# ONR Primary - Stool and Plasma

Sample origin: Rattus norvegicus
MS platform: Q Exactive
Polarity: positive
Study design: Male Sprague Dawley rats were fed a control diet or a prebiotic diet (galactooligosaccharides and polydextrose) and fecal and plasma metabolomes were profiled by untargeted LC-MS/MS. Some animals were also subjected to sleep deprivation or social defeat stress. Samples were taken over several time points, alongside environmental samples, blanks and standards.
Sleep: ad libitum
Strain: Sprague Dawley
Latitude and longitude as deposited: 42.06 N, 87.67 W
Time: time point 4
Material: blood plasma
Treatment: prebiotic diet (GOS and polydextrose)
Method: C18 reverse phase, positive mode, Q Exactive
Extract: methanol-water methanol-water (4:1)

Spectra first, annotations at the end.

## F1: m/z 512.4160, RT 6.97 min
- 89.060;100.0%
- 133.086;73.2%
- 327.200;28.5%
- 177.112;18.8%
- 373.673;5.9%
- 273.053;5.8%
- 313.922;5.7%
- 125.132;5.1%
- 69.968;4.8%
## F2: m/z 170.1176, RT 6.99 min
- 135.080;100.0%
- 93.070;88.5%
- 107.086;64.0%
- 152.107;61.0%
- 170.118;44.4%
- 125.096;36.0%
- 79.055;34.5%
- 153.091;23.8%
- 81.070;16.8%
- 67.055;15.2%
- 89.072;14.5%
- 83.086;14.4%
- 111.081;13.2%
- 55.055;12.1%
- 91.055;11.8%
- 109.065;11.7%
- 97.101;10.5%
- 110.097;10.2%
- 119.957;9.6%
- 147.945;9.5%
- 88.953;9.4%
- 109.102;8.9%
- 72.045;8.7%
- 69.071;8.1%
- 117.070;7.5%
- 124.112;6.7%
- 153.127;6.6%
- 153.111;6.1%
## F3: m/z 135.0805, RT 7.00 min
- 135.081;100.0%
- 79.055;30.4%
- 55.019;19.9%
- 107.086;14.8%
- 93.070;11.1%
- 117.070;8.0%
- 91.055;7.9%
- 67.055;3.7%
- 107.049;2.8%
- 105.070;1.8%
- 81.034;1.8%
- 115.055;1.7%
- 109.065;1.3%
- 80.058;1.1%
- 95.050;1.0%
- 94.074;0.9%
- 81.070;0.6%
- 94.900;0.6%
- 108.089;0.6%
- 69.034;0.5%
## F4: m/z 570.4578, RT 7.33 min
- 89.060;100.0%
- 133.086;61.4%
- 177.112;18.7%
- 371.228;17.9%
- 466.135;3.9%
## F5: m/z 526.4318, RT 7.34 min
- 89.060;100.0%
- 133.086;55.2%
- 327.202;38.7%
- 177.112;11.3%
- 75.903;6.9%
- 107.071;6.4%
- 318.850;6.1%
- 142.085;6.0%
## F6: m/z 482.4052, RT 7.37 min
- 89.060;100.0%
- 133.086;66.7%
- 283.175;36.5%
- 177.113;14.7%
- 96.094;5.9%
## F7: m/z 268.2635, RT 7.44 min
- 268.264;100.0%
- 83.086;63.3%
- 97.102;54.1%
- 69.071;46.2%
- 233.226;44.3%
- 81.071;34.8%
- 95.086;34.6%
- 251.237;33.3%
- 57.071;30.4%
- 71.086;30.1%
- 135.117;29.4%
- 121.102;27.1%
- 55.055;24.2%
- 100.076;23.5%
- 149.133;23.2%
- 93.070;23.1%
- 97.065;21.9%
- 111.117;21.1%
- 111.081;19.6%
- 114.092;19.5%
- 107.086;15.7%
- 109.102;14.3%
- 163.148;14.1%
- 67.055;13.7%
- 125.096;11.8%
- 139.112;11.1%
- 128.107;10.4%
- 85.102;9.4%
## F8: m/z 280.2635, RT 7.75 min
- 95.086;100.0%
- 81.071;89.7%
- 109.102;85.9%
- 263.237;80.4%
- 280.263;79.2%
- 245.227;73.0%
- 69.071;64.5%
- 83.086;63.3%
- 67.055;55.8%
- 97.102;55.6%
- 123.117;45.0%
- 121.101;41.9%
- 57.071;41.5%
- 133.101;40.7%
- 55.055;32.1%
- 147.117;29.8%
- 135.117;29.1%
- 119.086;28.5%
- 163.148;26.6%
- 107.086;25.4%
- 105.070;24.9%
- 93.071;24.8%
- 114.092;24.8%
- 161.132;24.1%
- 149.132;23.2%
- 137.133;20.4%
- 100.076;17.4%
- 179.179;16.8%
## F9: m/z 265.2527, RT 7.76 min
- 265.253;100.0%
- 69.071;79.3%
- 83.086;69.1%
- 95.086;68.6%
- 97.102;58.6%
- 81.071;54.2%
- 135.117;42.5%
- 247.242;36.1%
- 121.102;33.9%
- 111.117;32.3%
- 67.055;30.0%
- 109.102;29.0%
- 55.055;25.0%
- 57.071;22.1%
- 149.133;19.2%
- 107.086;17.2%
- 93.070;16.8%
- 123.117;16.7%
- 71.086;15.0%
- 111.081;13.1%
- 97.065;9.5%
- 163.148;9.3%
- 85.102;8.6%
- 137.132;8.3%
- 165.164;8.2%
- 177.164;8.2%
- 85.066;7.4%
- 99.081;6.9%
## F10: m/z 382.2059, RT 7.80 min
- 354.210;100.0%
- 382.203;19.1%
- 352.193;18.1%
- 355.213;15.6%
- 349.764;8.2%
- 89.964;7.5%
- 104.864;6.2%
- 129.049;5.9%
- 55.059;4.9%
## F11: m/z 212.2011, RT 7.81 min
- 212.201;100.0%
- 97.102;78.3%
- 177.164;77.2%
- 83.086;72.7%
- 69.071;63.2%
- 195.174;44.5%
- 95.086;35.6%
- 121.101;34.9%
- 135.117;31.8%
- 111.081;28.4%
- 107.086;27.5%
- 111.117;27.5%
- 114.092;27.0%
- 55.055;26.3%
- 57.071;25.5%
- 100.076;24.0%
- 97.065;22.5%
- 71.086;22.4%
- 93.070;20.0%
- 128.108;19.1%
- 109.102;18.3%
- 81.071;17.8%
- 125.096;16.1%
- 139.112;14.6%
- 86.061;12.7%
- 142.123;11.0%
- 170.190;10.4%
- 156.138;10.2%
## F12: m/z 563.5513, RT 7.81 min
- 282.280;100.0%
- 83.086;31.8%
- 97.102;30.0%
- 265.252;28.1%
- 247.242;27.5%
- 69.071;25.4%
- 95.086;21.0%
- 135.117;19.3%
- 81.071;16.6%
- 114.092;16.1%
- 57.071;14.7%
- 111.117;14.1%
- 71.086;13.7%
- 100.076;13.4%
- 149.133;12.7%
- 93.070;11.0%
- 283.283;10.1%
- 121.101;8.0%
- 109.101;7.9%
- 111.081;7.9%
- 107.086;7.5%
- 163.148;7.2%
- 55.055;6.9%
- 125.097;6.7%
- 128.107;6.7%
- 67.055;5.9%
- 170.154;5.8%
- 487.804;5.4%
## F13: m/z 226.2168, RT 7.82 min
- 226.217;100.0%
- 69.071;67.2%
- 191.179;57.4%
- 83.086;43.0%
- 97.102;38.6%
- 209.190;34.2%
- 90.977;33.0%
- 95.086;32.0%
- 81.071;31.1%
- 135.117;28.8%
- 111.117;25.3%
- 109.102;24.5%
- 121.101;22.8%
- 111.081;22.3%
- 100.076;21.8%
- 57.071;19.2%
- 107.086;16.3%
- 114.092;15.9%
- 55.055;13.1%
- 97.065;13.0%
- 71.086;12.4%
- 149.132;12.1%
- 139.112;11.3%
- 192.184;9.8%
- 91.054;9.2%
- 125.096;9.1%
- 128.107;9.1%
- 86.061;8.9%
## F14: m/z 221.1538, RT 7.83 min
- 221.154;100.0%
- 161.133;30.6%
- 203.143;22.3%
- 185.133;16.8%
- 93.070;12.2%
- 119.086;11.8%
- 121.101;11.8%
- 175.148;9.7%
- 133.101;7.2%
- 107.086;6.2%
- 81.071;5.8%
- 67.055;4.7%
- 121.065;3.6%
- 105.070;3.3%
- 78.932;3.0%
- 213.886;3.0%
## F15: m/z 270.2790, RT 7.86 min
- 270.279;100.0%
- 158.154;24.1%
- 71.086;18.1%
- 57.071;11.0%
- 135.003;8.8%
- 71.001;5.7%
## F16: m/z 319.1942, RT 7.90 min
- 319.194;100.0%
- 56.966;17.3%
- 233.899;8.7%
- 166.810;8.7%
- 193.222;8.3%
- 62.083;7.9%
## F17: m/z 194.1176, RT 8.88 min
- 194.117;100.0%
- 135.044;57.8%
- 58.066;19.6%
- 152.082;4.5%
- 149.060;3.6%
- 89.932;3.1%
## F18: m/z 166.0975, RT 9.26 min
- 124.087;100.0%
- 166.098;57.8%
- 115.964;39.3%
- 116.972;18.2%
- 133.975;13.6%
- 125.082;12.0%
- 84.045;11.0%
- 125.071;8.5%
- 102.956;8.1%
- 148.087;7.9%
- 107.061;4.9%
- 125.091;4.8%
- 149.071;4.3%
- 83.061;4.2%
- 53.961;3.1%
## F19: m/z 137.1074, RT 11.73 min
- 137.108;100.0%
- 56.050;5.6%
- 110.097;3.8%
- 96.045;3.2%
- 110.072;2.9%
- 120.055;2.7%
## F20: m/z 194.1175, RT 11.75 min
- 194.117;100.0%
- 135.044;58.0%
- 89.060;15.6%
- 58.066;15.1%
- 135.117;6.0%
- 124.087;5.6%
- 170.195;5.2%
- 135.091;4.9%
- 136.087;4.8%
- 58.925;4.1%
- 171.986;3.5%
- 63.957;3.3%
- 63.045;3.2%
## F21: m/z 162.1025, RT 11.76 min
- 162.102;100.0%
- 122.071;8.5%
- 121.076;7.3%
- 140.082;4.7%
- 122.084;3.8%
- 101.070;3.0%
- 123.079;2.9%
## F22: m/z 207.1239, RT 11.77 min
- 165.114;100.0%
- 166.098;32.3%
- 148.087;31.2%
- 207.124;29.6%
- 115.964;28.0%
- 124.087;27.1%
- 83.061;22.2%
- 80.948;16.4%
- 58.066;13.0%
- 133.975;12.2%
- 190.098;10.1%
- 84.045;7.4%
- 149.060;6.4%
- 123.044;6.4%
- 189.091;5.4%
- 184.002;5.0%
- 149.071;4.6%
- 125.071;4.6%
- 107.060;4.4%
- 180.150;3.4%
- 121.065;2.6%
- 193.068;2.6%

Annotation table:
F1 (512.4160): C26H58NO8+; most likely C26H54O8 as [M+NH4]+. No structure assigned. Likely class: Organooxygen compounds.
Structure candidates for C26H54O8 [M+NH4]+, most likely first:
- Dodecylheptaglycol, CCCCCCCCCCCCOCCOCCOCCOCCOCCOCCOCCO 0.30
- CCCCCCCCCCC(C)OCCOCCOCCOCCOCCOCCOCCO (in silico) 0.05
- none of these 0.65
F2 (170.1176): The ion is C9H16NO2+.
F3 (135.0805): The ion is C9H11O+. (p = 0.99) Co-elutes with F2, which gives this ion as a fragment: possibly formed in the source.
F4 (570.4578): C29H64NO9+; most likely C29H60O9 as [M+NH4]+. No structure assigned. Likely class: Organooxygen compounds. (p = 0.96).
Structure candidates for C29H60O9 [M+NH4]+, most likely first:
- CCCCCCCCCCCC(C)OCCOCCOCCOCCOCCOCCOCCOCCO 0.26
- CCCCCCCCCCCCCOCCOCCOCCOCCOCCOCCOCCOCCO 0.14
- CCCCCCCCCCC(CC)OCCOCCOCCOCCOCCOCCOCCOCCO (in silico) 0.04
- CCCCCCC(CCCCCC)OCCOCCOCCOCCOCCOCCOCCOCCO (in silico) 0.03
- none of these 0.53
F5 (526.4318): C27H60NO8+; most likely C27H56O8 as [M+NH4]+. No structure assigned.
Structure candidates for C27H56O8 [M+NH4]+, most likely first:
- CCCCCCCCCCCCCOCCOCCOCCOCCOCCOCCOCCO 0.19
- CCCCCCCCCCCC(C)OCCOCCOCCOCCOCCOCCOCCO (in silico) 0.10
- none of these 0.71
F6 (482.4052): C25H56NO7+; most likely C25H52O7 as [M+NH4]+. No structure assigned. Likely class: Organooxygen compounds. (p = 0.93).
Structure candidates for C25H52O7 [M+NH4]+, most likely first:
- CCCCCCCCCCCCCOCCOCCOCCOCCOCCOCCO 0.28
- CCCCCCCCCCCC(C)OCCOCCOCCOCCOCCOCCO (in silico) 0.06
- none of these 0.66
F7 (268.2635): The ion is C17H34NO+. Likely class: Fatty Acyls.
F8 (280.2635): The ion is C18H34NO+. Likely class: Fatty Acyls. Possibly formed in the source.
F9 (265.2527): C18H33O+; most likely C18H34O2 as [M+H-H2O]+. No structure assigned. Likely class: Fatty Acyls.
F10 (382.2059): Not annotated.
F11 (212.2011): The ion is C13H26NO+. (p = 1.00)
F12 (563.5513): The ion is C36H71N2O2+. Likely class: Fatty Acyls.
F13 (226.2168): The ion is C14H28NO+. Likely class: Fatty Acyls. (p = 1.00)
F14 (221.1538): The ion is C14H21O2+. (p = 1.00)
F15 (270.2790): C17H36NO+; most likely C17H35NO as [M+H]+. No structure assigned.
Structure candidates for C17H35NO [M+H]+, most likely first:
- N,N-bis(2-ethylhexyl)formamide, CCCCC(CC)CN(C=O)CC(CC)CCCC 0.24
- N-octylnonanamide, CCCCCCCCNC(=O)CCCCCCCC 0.06
- N,N-dioctylformamide, CCCCCCCCN(C=O)CCCCCCCC 0.04
- none of these 0.66
F16 (319.1942): No confident match or formula.
F17 (194.1176): C11H16NO2+; most likely C11H15NO2 as [M+H]+. No structure assigned.
Structure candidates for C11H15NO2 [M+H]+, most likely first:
- 1,3-Benzodioxolylbutanamine, CCC(N)Cc1ccc2c(c1)OCO2 0.17
- 3-[[ethyl(methyl)amino]methyl]benzoic acid, CCN(C)Cc1cccc(C(=O)O)c1 0.04
- CNC(C)Cc1cccc(C(=O)O)c1 (in silico) 0.03
- none of these 0.76
F18 (166.0975): C8H12N3O+; most likely C8H11N3O as [M+H]+. No structure assigned. (p = 0.94)
F19 (137.1074): C8H13N2+; most likely C8H12N2 as [M+H]+. No structure assigned.
Structure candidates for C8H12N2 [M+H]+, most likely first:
- N#CCN1C=CCCCC1 (in silico) 0.06
- 5-ethenyl-4-[(Z)-prop-1-enyl]-4,5-dihydro-1H-imidazole, C=CC1NC=NC1C=CC 0.04
- N#CCN1CCC=CCC1 (in silico) 0.03
- none of these 0.87
F20 (194.1175): The ion is C11H16NO2+.
Structure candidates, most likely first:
- (3-carboxyphenyl)methyl-trimethylazanium, C[N+](C)(C)Cc1cccc(C(=O)O)c1 as [M]+ 0.22
- (4-carboxyphenyl)methyl-trimethylazanium, C[N+](C)(C)Cc1ccc(C(=O)O)cc1 as [M]+ 0.17
- 1,3-Benzodioxolylbutanamine, CCC(N)Cc1ccc2c(c1)OCO2 as [M+H]+ 0.11
- C[N+](C)(C)CC(=O)c1ccc(O)cc1 as [M]+ (in silico) 0.03
- none of these 0.47
F21 (162.1025): The ion is C9H12N3+.
F22 (207.1239): The ion is C10H15N4O+.
